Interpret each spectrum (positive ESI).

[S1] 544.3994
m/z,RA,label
471.3477,100.00,C30H47O4+
499.3426,48.95,C31H47O5+
189.1639,17.75,C14H21+
151.0757,7.71,C9H11O2+
221.1543,5.38,C14H21O2+
83.0863,2.57,
373.2753,2.31,
167.1073,1.73,
357.3458,1.63,
292.2453,1.55,
135.1176,1.52,
85.0657,1.48,
111.1159,1.42,
63.0519,1.30,
181.2267,1.27,
64.9098,1.23,
Interpretation: Ion formula probably C33H54NO5+. tR 5.9 min.

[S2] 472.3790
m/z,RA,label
427.3218,100.00,C28H43O3+
381.3156,34.30,C27H41O+
472.3810,34.28,C30H50NO3+ precursor
340.2780,18.21,C24H36O+•
325.2526,4.01,C23H33O+
339.2675,3.79,
175.1116,3.15,
123.1174,3.12,
91.9788,3.04,
149.1329,2.99,
81.0707,2.94,
243.1756,2.77,
289.2815,2.53,
296.8064,2.46,
121.1014,2.45,
103.9167,2.30,
109.1020,2.26,
65.9007,2.16,
196.1647,2.15,
145.9722,2.10,
80.0357,2.04,
Interpretation: Ion formula probably C30H50NO3+. tR 6.0 min.

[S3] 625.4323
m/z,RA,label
427.3576,100.00,C29H47O2+
445.3680,44.97,C29H49O3+
381.3520,39.36,C28H45+
409.3468,32.67,
399.3626,29.25,C28H47O+
538.2576,26.54,
95.0862,21.40,C7H11+
159.1170,16.88,C12H15+
145.1014,15.47,C11H13+
81.0708,13.83,C6H9+
147.1171,13.59,C11H15+
109.1018,13.55,C8H13+
565.2454,12.05,
465.2292,12.05,
71.0865,11.92,C5H11+
451.2126,11.22,
493.2612,11.12,
69.0708,11.11,C5H9+
161.1329,10.58,C12H17+
107.0860,10.36,C8H11+
123.1173,10.20,C9H15+
133.1014,9.28,C10H13+
Interpretation: Ion C35H61O9+, likely [M+H]+ of C35H60O9; structure open. tR 6.0 min.

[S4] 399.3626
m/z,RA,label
399.3637,100.00,C28H47O+ precursor
381.3524,57.57,C28H45+
145.1016,40.21,C11H13+
95.0865,31.69,C7H11+
133.1017,25.81,C10H13+
147.1171,24.57,C11H15+
109.1018,22.88,C8H13+
81.0708,21.37,C6H9+
159.1171,20.76,C12H15+
107.0862,18.71,C8H11+
69.0709,17.38,C5H9+
71.0865,16.37,C5H11+
163.1124,15.99,
105.0704,15.75,C8H9+
121.1017,14.33,C9H13+
97.1019,10.04,C7H13+
177.1283,10.02,C12H17O+
161.1332,9.77,C12H17+
57.0709,9.42,C4H9+
241.1961,9.12,C18H25+
119.0861,8.77,C9H11+
135.1172,8.62,C10H15+
Interpretation: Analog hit: 7alpha-Hydroxycholesterol | CC(C)CCCC(C)C1CCC2C3C(O)C=C4CC(O)CCC4(C)C3CCC12C | [M+H-H2O]+ | delta +14.0157 | +CH2. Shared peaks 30, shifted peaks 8. Ion formula C28H47O+. Suggests one more CH2 (methylated form or homolog). The scaffold is a hypothesis. Co-elutes with S3, which gives this ion as a fragment: possibly formed in the source. tR 6.0 min.

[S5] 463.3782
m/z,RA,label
427.3584,100.00,C29H47O2+
381.3531,50.24,
399.3641,41.26,C28H47O+
409.3492,30.37,C29H45O+
95.0864,29.61,C7H11+
445.3710,25.81,C29H49O3+
147.1174,21.57,C11H15+
81.0709,20.97,C6H9+
159.1178,19.96,C12H15+
145.1018,17.49,C11H13+
69.0710,13.32,C5H9+
85.1021,13.26,C6H13+
109.1021,12.60,C8H13+
133.1017,12.35,C10H13+
57.0709,12.13,C4H9+
123.1176,11.86,C9H15+
135.1175,11.83,C10H15+
107.0863,11.64,C8H11+
111.1176,11.61,C8H15+
105.0706,10.93,C8H9+
71.0866,10.89,C5H11+
241.1966,10.18,
Interpretation: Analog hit: cholestan-6-oxo-3,5-diol (LMST01010126) | CC(C)CCCC(C)C1CCC2C3CC(=O)C4(O)CC(O)CCC4(C)C3CCC12C | [M+H]+ | delta +44.0262 | +C2H4O. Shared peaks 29, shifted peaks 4. So [M+H]+ of C29H50O4. Treat the relationship as a lead only. tR 6.0 min.

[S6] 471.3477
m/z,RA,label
471.3479,100.00,C30H47O4+ precursor
187.1488,32.08,C14H19+
453.3390,29.35,C30H45O3+
121.1016,27.76,C9H13+
149.1333,26.81,C11H17+
107.0861,21.24,C8H11+
429.3369,21.09,C28H45O3+
411.3267,17.41,C28H43O2+
205.1599,16.32,C14H21O+
95.0862,16.03,C7H11+
109.1017,15.14,C8H13+
177.1642,13.76,C13H21+
145.1014,13.38,C11H13+
135.1172,13.11,C10H15+
119.0861,11.99,C9H11+
93.0705,11.33,C7H9+
123.1171,9.92,C9H15+
133.1012,9.73,C10H13+
69.0710,5.92,C5H9+
147.1174,5.72,C11H15+
105.0707,5.30,C8H9+
229.1598,4.25,C16H21O+
Interpretation: The ion is C30H47O4+. tR 6.1 min.
Candidates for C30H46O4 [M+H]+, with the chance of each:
enoxolone, CC1(C(=O)O)CCC2(C)CCC3(C)C(=CC(=O)C4C5(C)CCC(O)C(C)(C)C5CCC43C)C2C1: 10%
CC1CCCC2(C)C1CCC1(C)C2C(=O)C=C2C3C(CO)C(C)(C(=O)O)CCC3(C)CCC21C: 5%
CC(=O)C1=C2CCC3C4(C)CCC(O)C(C)(C)C4CCC3(C)C2(C)CCC12CCC(C)OC2=O: 4%
other: 81%

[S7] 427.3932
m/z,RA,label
95.0863,100.00,C7H11+
109.1018,96.09,C8H13+
165.0916,54.93,
81.0708,52.83,C6H9+
137.1327,41.38,C10H17+
69.0710,40.43,C5H9+
121.1019,34.28,C9H13+
123.1172,33.45,C9H15+
149.1332,28.71,C11H17+
336.3279,25.20,
107.0861,23.27,C8H11+
83.0864,21.33,C6H11+
409.3832,20.26,C30H49+
67.0552,19.68,C5H7+
135.1173,19.02,C10H15+
147.1173,18.21,C11H15+
191.1800,17.53,C14H23+
205.1962,17.20,C15H25+
57.0708,17.09,C4H9+
93.0707,16.71,C7H9+
97.1019,15.21,C7H13+
163.1484,14.67,C12H19+
Interpretation: The ion is C30H51O+. This ion alone may not settle the call. tR 6.1 min.

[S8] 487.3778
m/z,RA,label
423.3619,100.00,C30H47O+
487.3805,58.01,C31H51O4+ precursor
95.0861,33.08,C7H11+
251.2012,31.47,C16H27O2+
441.3744,26.61,C30H49O2+
203.1796,24.80,C15H23+
121.1015,24.27,C9H13+
107.0859,22.38,C8H11+
201.1642,20.00,C15H21+
135.1168,19.62,C10H15+
177.1638,17.90,C13H21+
195.1745,16.42,C13H23O+
149.1325,15.61,C11H17+
123.1169,13.96,C9H15+
133.1013,13.79,C10H13+
109.1014,12.83,C8H13+
119.0858,12.54,C9H11+
215.1793,12.18,C16H23+
159.1171,12.12,C12H15+
111.1171,11.46,C8H15+
167.1430,11.24,C11H19O+
93.0706,11.02,C7H9+
Interpretation: The ion is C31H51O4+. Class: Prenol lipids. tR 6.1 min.

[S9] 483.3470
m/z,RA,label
483.3476,100.00,C31H47O4+ precursor
189.1640,87.16,C14H21+
229.1590,43.99,C16H21O+
233.1536,42.63,C15H21O2+
235.1696,26.32,C15H23O2+
465.3364,21.78,C31H45O3+
215.1433,18.08,C15H19O+
247.1694,15.72,C16H23O2+
147.1172,12.19,C11H15+
119.0856,10.33,C9H11+
175.1120,9.41,C12H15O+
95.0862,8.57,C7H11+
149.0964,8.54,C10H13O+
133.1014,8.15,C10H13+
125.0600,7.99,C7H9O2+
107.0860,6.82,C8H11+
231.1747,6.54,C16H23O+
187.1481,6.46,C14H19+
121.1018,5.79,C9H13+
135.1170,5.63,C10H15+
167.1068,5.12,C10H15O2+
205.1586,4.29,C14H21O+
Interpretation: Ion formula probably C31H47O4+. This ion alone may not settle the call. tR 6.2 min.

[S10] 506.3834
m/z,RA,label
488.3748,100.00,C30H50NO4+
443.3531,63.87,C29H47O3+
167.0709,50.20,C9H11O3+
69.0709,27.05,C5H9+
431.3542,23.77,C28H47O3+
137.0602,22.49,C8H9O2+
57.0710,21.74,C4H9+
152.0713,20.00,C8H10NO2+
71.0866,18.69,C5H11+
506.3864,16.99,C30H52NO5+ precursor
149.0603,14.11,C9H9O2+
81.0708,12.61,C6H9+
83.0864,12.48,C6H11+
151.0760,11.82,C9H11O2+
165.0551,11.68,C9H9O3+
401.3412,11.50,C27H45O2+
180.0662,11.49,C9H10NO3+
175.0762,11.24,C11H11O2+
97.1019,11.15,C7H13+
95.0863,10.83,C7H11+
478.3895,10.50,C29H52NO4+
179.0707,10.33,C10H11O3+
Interpretation: Ion C30H52NO5+, likely [M+H]+ of C30H51NO5; structure open. tR 6.2 min.

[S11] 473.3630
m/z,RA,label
473.3636,100.00,C30H49O4+ precursor
425.3414,28.34,C29H45O2+
440.3635,13.85,
306.2197,6.84,C19H30O3+•
112.0523,6.21,
319.2268,5.47,C20H31O3+
165.0916,5.22,C10H13O2+
456.3611,5.08,C30H48O3+•
95.0861,4.51,C7H11+
235.1700,4.28,C15H23O2+
109.1014,2.45,C8H13+
248.1773,2.36,
107.0860,2.30,C8H11+
441.3360,2.30,C29H45O3+
291.1958,1.98,C18H27O3+
455.3525,1.96,C30H47O3+
81.0706,1.95,C6H9+
123.1172,1.88,C9H15+
137.1324,1.78,C10H17+
343.2636,1.69,C23H35O2+
163.0764,1.52,C10H11O2+
133.1016,1.39,C10H13+
Interpretation: Ion C30H49O4+, likely [M+H]+ of C30H48O4; structure open. tR 6.2 min.

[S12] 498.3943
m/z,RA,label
453.3368,100.00,C30H45O3+
407.3315,27.86,C29H43O+
498.3963,17.57,C32H52NO3+ precursor
95.0863,4.28,C7H11+
121.1017,4.03,C9H13+
389.3212,3.49,
313.2545,3.11,
119.0860,2.64,
159.1174,2.04,
135.1171,2.02,
173.1328,1.92,
191.1799,1.72,
175.1485,1.43,
201.1281,1.39,
Interpretation: The ion is C32H52NO3+. tR 6.3 min.

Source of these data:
Source: Carissa bispinosa
Instrument: Q Exactive
This injection: method: Q Exactive, reverse phase C18, ESI positive; material: leaves; extract: ethyl acetate (100%)
Project: sdiv ecometabolomics toydataset
Accession: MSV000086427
